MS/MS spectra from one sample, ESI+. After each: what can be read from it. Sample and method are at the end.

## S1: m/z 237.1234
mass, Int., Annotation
87.0441, 36, 
89.0597, 123, 
90.9768, 123, 
120.0811, 735, C8H10N+ (C4H7NO3 lost)
121.0843, 43, 
133.0864, 72, 
148.0764, 36, 
149.0601, 35, 
166.0866, 1000, C9H12NO2+ (C3H5NO lost)
167.0900, 55, 
191.1185, 37, 
192.0661, 232, C10H10NO3+ (C2H7N lost)
197.0673, 34, 
213.9232, 118, 
237.1230, 56, C12H17N2O3+ (precursor)
-> Composition C12H17N2O3+; not identified further. Likely class: Carboxylic acids and derivatives. (p = 1.00). Elutes at 1.0 min.
Chance of each structure for C12H16N2O3 [M+H]+: Ala-phe, CC(N)C(=O)NC(Cc1ccccc1)C(=O)O 29%; 2-(ethylcarbamoylamino)-3-phenylpropanoic acid, CCNC(=O)NC(Cc1ccccc1)C(=O)O 8%; beta-Ala-Phe, NCCC(=O)NC(Cc1ccccc1)C(=O)O 3%; none of these 60%

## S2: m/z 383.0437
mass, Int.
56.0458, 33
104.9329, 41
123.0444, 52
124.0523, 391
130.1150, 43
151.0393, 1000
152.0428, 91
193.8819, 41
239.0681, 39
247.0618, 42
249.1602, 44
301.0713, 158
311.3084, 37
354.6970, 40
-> Not annotated. Elutes at 0.9 min.

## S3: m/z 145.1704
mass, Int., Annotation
55.0548, 43, C4H7+ (C4H14N2 lost)
58.0657, 47, C3H8N+ (C5H13N lost)
71.0495, 46, 
72.0811, 247, C4H10N+ (C4H11N lost)
81.0701, 139, 
83.0493, 47, 
84.0809, 141, 
84.9598, 146, 
86.0966, 119, C5H12N+ (C3H9N lost)
97.0078, 54, 
99.0442, 94, 
100.0758, 58, 
100.1122, 1000, C6H14N+ (C2H7N lost)
101.0600, 43, 
101.1158, 75, 
103.9558, 46, 
118.0654, 55, 
118.9677, 63, 
121.9665, 129, 
122.0196, 490, 
123.9648, 45, 
127.0394, 40, 
127.0757, 50, 
128.0195, 54, 
128.1071, 38, 
128.1439, 52, C8H18N+ (NH3 lost)
130.0867, 67, 
145.1703, 39, C8H21N2+ (precursor)
-> C8H21N2+; most likely C8H20N2 as [M+H]+. No structure assigned. Likely class: Organonitrogen compounds. (p = 0.91). Elutes at 0.9 min.

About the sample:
Organism or sample type: Homo sapiens
Mass spectrometer: Q Exactive
Preparation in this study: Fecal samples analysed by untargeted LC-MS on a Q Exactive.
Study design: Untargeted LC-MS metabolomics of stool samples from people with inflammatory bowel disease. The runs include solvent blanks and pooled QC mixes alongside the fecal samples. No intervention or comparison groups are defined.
Clinical group: inflammatory bowel disease
Material: feces
Study: IBD Stool Samples Metabolomics
Keywords: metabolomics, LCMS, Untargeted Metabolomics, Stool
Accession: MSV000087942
